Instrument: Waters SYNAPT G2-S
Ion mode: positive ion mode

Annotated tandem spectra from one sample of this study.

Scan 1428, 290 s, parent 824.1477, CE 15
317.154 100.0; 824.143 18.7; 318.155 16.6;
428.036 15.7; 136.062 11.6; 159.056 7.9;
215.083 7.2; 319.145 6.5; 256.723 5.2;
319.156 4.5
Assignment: Level 3: C24H40N7O17P3S | [M+H]+ | Propionyl-CoA or isomer | O=P(O)(OCC(C)(C)C(O)C(=O)NCCC(=O)NCCSC(=O)CC)OP(=O)(O)OCC1OC(n2cnc3c(N)ncnc32)C(O)C1OP(=O)(O)O. Compound class: Lipids and lipid-like molecules / Fatty Acyls.

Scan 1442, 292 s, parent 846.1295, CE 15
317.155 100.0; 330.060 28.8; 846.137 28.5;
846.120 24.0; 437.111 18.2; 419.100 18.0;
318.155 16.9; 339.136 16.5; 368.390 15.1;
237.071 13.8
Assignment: Propionyl-CoA, CCC(=O)SCCNC(=O)CCNC(=O)C(O)C(C)(C)COP(=O)(O)OP(=O)(O)OCC1OC(n2cnc3c(N)ncnc32)C(O)C1OP(=O)(O)O or a close isomer (C24H40N7O17P3S, [M+Na]+). Class: Fatty Acyls.
Ranked candidates for C24H40N7O17P3S [M+Na]+: Propionyl-CoA, CCC(=O)SCCNC(=O)CCNC(=O)C(O)C(C)(C)COP(=O)(O)OP(=O)(O)OCC1OC(n2cnc3c(N)ncnc32)C(O)C1OP(=O)(O)O 0.44 | CC(=O)CSCCNC(=O)CCNC(=O)C(O)C(C)(C)COP(=O)(O)OP(=O)(O)OCC1OC(n2cnc3c(N)ncnc32)C(O)C1OP(=O)(O)O 0.34 | CSC(=O)CCCNC(=O)CCNC(=O)C(O)C(C)(C)COP(=O)(O)OP(=O)(O)OCC1OC(n2cnc3c(N)ncnc32)C(O)C1OP(=O)(O)O 0.06 | CC(C)(COP(=O)(O)OP(=O)(O)OCC1OC(n2cnc3c(N)ncnc32)C(O)C1OP(=O)(O)O)C(O)C(=O)NCCC(=O)NCCSCC=CO 0.05 | none of these 0.11

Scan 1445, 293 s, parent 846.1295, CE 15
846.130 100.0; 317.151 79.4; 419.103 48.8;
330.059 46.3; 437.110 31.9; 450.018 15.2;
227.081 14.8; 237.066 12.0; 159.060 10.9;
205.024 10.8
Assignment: Propionyl-CoA, CCC(=O)SCCNC(=O)CCNC(=O)C(O)C(C)(C)COP(=O)(O)OP(=O)(O)OCC1OC(n2cnc3c(N)ncnc32)C(O)C1OP(=O)(O)O or a close isomer (C24H40N7O17P3S, [M+Na]+). Class: Fatty Acyls.
Ranked candidates for C24H40N7O17P3S [M+Na]+: Propionyl-CoA, CCC(=O)SCCNC(=O)CCNC(=O)C(O)C(C)(C)COP(=O)(O)OP(=O)(O)OCC1OC(n2cnc3c(N)ncnc32)C(O)C1OP(=O)(O)O 0.28 | CC(=O)CSCCNC(=O)CCNC(=O)C(O)C(C)(C)COP(=O)(O)OP(=O)(O)OCC1OC(n2cnc3c(N)ncnc32)C(O)C1OP(=O)(O)O 0.18 | CSC(=O)CCCNC(=O)CCNC(=O)C(O)C(C)(C)COP(=O)(O)OP(=O)(O)OCC1OC(n2cnc3c(N)ncnc32)C(O)C1OP(=O)(O)O 0.04 | none of these 0.50

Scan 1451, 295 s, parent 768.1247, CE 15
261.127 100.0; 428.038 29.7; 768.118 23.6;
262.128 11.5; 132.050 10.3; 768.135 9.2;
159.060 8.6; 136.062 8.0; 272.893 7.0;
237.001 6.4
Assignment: Coenzyme a, CC(C)(COP(=O)(O)OP(=O)(O)OCC1OC(n2cnc3c(N)ncnc32)C(O)C1OP(=O)(O)O)C(O)C(=O)NCCC(=O)NCCS or a close isomer (C21H36N7O16P3S, [M+H]+). Class: Purine nucleotides.
Ranked candidates for C21H36N7O16P3S [M+H]+: Coenzyme a, CC(C)(COP(=O)(O)OP(=O)(O)OCC1OC(n2cnc3c(N)ncnc32)C(O)C1OP(=O)(O)O)C(O)C(=O)NCCC(=O)NCCS 0.44 | none of these 0.56

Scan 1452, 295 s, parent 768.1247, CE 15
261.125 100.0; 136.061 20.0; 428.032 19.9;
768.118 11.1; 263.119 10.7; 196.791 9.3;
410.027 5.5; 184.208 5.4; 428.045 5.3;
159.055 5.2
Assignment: Coenzyme a, CC(C)(COP(=O)(O)OP(=O)(O)OCC1OC(n2cnc3c(N)ncnc32)C(O)C1OP(=O)(O)O)C(O)C(=O)NCCC(=O)NCCS or a close isomer (C21H36N7O16P3S, [M+H]+). Class: Purine nucleotides.
Ranked candidates for C21H36N7O16P3S [M+H]+: Coenzyme a, CC(C)(COP(=O)(O)OP(=O)(O)OCC1OC(n2cnc3c(N)ncnc32)C(O)C1OP(=O)(O)O)C(O)C(=O)NCCC(=O)NCCS 0.45 | none of these 0.55

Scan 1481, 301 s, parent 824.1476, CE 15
317.153 100.0; 824.148 31.8 = C24H41N7O17P3S+ precursor; 428.036 17.9;
318.156 15.3; 136.062 9.8; 159.059 5.1 = C6H11N2OS+;
319.150 4.5; 215.085 4.4; 261.126 3.1;
410.026 2.4
Assignment: [M+H]+, C24H40N7O17P3S, CCC(=O)SCCNC(=O)CCNC(=O)C(O)C(C)(C)COP(=O)(O)OP(=O)(O)OCC1OC(n2cnc3c(N)ncnc32)C(O)C1OP(=O)(O)O, Propionyl-CoA [level 2]. Compound class: Lipids and lipid-like molecules > Fatty Acyls.

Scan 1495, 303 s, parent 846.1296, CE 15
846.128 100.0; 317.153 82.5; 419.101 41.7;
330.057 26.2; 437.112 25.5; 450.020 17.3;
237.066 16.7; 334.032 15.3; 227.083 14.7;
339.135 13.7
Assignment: Propionyl-CoA, CCC(=O)SCCNC(=O)CCNC(=O)C(O)C(C)(C)COP(=O)(O)OP(=O)(O)OCC1OC(n2cnc3c(N)ncnc32)C(O)C1OP(=O)(O)O or a close isomer (C24H40N7O17P3S, [M+Na]+). Class: Fatty Acyls.
Ranked candidates for C24H40N7O17P3S [M+Na]+: Propionyl-CoA, CCC(=O)SCCNC(=O)CCNC(=O)C(O)C(C)(C)COP(=O)(O)OP(=O)(O)OCC1OC(n2cnc3c(N)ncnc32)C(O)C1OP(=O)(O)O 0.29 | CC(=O)CSCCNC(=O)CCNC(=O)C(O)C(C)(C)COP(=O)(O)OP(=O)(O)OCC1OC(n2cnc3c(N)ncnc32)C(O)C1OP(=O)(O)O 0.18 | CSC(=O)CCCNC(=O)CCNC(=O)C(O)C(C)(C)COP(=O)(O)OP(=O)(O)OCC1OC(n2cnc3c(N)ncnc32)C(O)C1OP(=O)(O)O 0.04 | none of these 0.49

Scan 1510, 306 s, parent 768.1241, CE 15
261.127 100.0; 428.033 20.0; 476.338 19.8;
768.120 18.5 = C21H37N7O16P3S+ precursor; 159.061 16.4; 483.668 15.7;
377.467 15.4; 88.021 15.0 = C3H6NS+; 136.062 12.1;
262.133 12.0
Assignment: Coenzyme a, CC(C)(COP(=O)(O)OP(=O)(O)OCC1OC(n2cnc3c(N)ncnc32)C(O)C1OP(=O)(O)O)C(O)C(=O)NCCC(=O)NCCS or a close isomer (C21H36N7O16P3S, [M+H]+). Class: Purine nucleotides.
Ranked candidates for C21H36N7O16P3S [M+H]+: Coenzyme a, CC(C)(COP(=O)(O)OP(=O)(O)OCC1OC(n2cnc3c(N)ncnc32)C(O)C1OP(=O)(O)O)C(O)C(=O)NCCC(=O)NCCS 0.34 | CC(C)(COP(=O)(O)OP(=O)(O)OCC1OC(n2cnc3c(N)ncnc32)C(OP(=O)(O)O)C1O)C(O)C(=O)NCCC(=O)NCCS 0.23 | CC(C)(CC(O)C(=O)NCCC(=O)NCCS)OP(=O)(O)OP(=O)(O)OCC1OC(n2cnc3c(N)ncnc32)C(O)C1OP(=O)(O)O 0.13 | CC(C)(COP(=O)(OCC1OC(n2cnc3c(N)ncnc32)C(O)C1OP(=O)(O)O)OP(=O)(O)O)C(O)C(=O)NCCC(=O)NCCS 0.05 | none of these 0.25

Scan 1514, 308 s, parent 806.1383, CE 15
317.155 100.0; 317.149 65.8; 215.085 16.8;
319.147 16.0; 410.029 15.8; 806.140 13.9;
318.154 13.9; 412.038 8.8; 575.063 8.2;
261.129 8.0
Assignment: Propionyl-CoA, CCC(=O)SCCNC(=O)CCNC(=O)C(O)C(C)(C)COP(=O)(O)OP(=O)(O)OCC1OC(n2cnc3c(N)ncnc32)C(O)C1OP(=O)(O)O or a close isomer (C24H40N7O17P3S, [M+H-H2O]+). Class: Fatty Acyls.
Ranked candidates: Propionyl-CoA, CCC(=O)SCCNC(=O)CCNC(=O)C(O)C(C)(C)COP(=O)(O)OP(=O)(O)OCC1OC(n2cnc3c(N)ncnc32)C(O)C1OP(=O)(O)O as [M+H-H2O]+ 0.34 | CC#CSCCNC(=O)CCNC(=O)C(O)C(C)(C)COP(=O)(O)OP(=O)(O)OCC1OC(n2cnc3c(N)ncnc32)C(O)C1OP(=O)(O)O as [M+H]+ 0.05 | CC(=O)CSCCNC(=O)CCNC(=O)C(O)C(C)(C)COP(=O)(O)OP(=O)(O)OCC1OC(n2cnc3c(N)ncnc32)C(O)C1OP(=O)(O)O as [M+H-H2O]+ 0.04 | C#CCSCCNC(=O)CCNC(=O)C(O)C(C)(C)COP(=O)(O)OP(=O)(O)OCC1OC(n2cnc3c(N)ncnc32)C(O)C1OP(=O)(O)O as [M+H]+ 0.03 | none of these 0.54

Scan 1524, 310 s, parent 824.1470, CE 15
317.153 100.0; 824.146 20.4 = C24H41N7O17P3S+ precursor; 318.155 17.8;
428.037 17.2; 136.062 10.9; 319.152 5.5;
159.059 4.9 = C6H11N2OS+; 215.085 4.8; 261.128 2.7;
132.050 2.5
Assignment: [M+H]+ of Propionyl-CoA (C24H40N7O17P3S); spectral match. CCC(=O)SCCNC(=O)CCNC(=O)C(O)C(C)(C)COP(=O)(O)OP(=O)(O)OCC1OC(n2cnc3c(N)ncnc32)C(O)C1OP(=O)(O)O. Compound class: Lipids and lipid-like molecules / Fatty Acyls.

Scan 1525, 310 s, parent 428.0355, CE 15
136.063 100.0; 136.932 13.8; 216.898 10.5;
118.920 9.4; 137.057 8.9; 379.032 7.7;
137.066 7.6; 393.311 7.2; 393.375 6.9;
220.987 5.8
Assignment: Composition C10H16N5O10P2+; not identified further.

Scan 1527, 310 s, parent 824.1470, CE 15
317.153 100.0; 824.146 29.9 = C24H41N7O17P3S+ precursor; 318.155 21.6;
428.038 18.2; 136.063 10.5; 319.152 8.2;
159.060 6.0 = C6H11N2OS+; 99.056 4.2 = C4H7N2O+; 215.085 3.3;
142.087 2.9
Assignment: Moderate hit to Propionyl-CoA, CCC(=O)SCCNC(=O)CCNC(=O)C(O)C(C)(C)COP(=O)(O)OP(=O)(O)OCC1OC(n2cnc3c(N)ncnc32)C(O)C1OP(=O)(O)O; C24H40N7O17P3S as [M+H]+. The formula is firmer than the structure. (Fatty Acyls)

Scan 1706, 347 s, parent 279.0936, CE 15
279.094 100.0 = C18H16OP+ precursor; 201.048 97.8 = C12H10OP+ (loss of C6H6); 202.050 36.2;
173.055 23.4; 133.021 16.0; 154.080 13.0;
207.757 10.9; 259.055 9.7; 168.942 9.4;
202.057 9.2
Assignment: [M+H]+ of C18H15OP: Triphenylphosphine oxide, O=P(c1ccccc1)(c1ccccc1)c1ccccc1. Class: Benzene and substituted derivatives.
Ranked candidates for C18H15OP [M+H]+: Triphenylphosphine oxide, O=P(c1ccccc1)(c1ccccc1)c1ccccc1 0.95 | none of these 0.05

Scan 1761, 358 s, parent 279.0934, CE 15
201.047 100.0 = C12H10OP+ (loss of C6H6); 279.091 51.7 = C18H16OP+ precursor; 171.036 38.7;
202.051 21.1; 154.077 14.0; 265.157 12.2;
88.957 11.3; 134.095 10.5; 272.795 10.5;
95.065 7.8
Assignment: [M+H]+ of C18H15OP: Triphenylphosphine oxide, O=P(c1ccccc1)(c1ccccc1)c1ccccc1. Class: Benzene and substituted derivatives.
Ranked candidates for C18H15OP [M+H]+: Triphenylphosphine oxide, O=P(c1ccccc1)(c1ccccc1)c1ccccc1 0.95 | none of these 0.05

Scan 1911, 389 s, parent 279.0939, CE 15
201.047 100.0 = C12H10OP+ (loss of C6H6); 279.092 72.6 = C18H16OP+ precursor; 202.051 17.8;
75.030 15.6; 185.919 15.2; 262.852 12.5;
122.997 8.2; 122.877 6.4; 230.152 6.4;
128.061 6.2
Assignment: [M+H]+ of C18H15OP: Triphenylphosphine oxide, O=P(c1ccccc1)(c1ccccc1)c1ccccc1. Class: Benzene and substituted derivatives.
Ranked candidates for C18H15OP [M+H]+: Triphenylphosphine oxide, O=P(c1ccccc1)(c1ccccc1)c1ccccc1 0.95 | none of these 0.05

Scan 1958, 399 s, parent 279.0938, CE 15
201.046 100.0 = C12H10OP+ (loss of C6H6); 279.094 55.3 = C18H16OP+ precursor; 272.919 25.9;
171.037 21.1; 78.959 13.7; 173.049 13.5;
219.060 10.6; 250.068 9.7; 128.063 9.2;
183.036 8.8
Assignment: [M+H]+ of C18H15OP: Triphenylphosphine oxide, O=P(c1ccccc1)(c1ccccc1)c1ccccc1. Class: Benzene and substituted derivatives.
Ranked candidates for C18H15OP [M+H]+: Triphenylphosphine oxide, O=P(c1ccccc1)(c1ccccc1)c1ccccc1 0.95 | none of these 0.05

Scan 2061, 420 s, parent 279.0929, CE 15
201.046 100.0 = C12H10OP+ (loss of C6H6); 279.093 41.8 = C18H16OP+ precursor; 129.071 12.0;
202.048 11.3; 274.194 7.2; 153.067 7.0;
174.057 6.9; 237.765 6.9; 129.066 6.7;
173.054 5.0
Assignment: [M+H]+ of C18H15OP: Triphenylphosphine oxide, O=P(c1ccccc1)(c1ccccc1)c1ccccc1. Class: Benzene and substituted derivatives.
Ranked candidates for C18H15OP [M+H]+: Triphenylphosphine oxide, O=P(c1ccccc1)(c1ccccc1)c1ccccc1 0.95 | none of these 0.05

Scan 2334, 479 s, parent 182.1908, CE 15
182.188 100.0 = C12H24N+ precursor; 55.054 85.3 = C4H7+; 100.112 72.0 = C6H14N+ (loss of C6H10);
97.050 64.0; 114.903 53.3; 182.194 23.7
Assignment: Composition C12H24N+; not identified further.

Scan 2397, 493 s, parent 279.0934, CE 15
201.046 100.0 = C12H10OP+ (loss of C6H6); 279.098 18.3; 128.061 11.9;
279.091 11.3 = C18H16OP+ precursor; 129.071 8.3; 152.062 8.2;
250.105 7.9; 236.061 7.8; 127.057 7.6;
154.074 7.4
Assignment: [M+H]+ of C18H15OP: Triphenylphosphine oxide, O=P(c1ccccc1)(c1ccccc1)c1ccccc1. Class: Benzene and substituted derivatives.
Ranked candidates for C18H15OP [M+H]+: Triphenylphosphine oxide, O=P(c1ccccc1)(c1ccccc1)c1ccccc1 0.95 | none of these 0.05

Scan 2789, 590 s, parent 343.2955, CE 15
240.232 100.0 = C15H30NO+; 241.236 17.3; 226.214 3.6;
241.878 2.0; 95.090 1.9; 326.864 1.8;
183.174 1.6; 142.124 1.5; 227.222 1.4;
226.219 1.3
Assignment: Composition C19H39N2O3+; not identified further. Class: Carboxylic acids and derivatives.
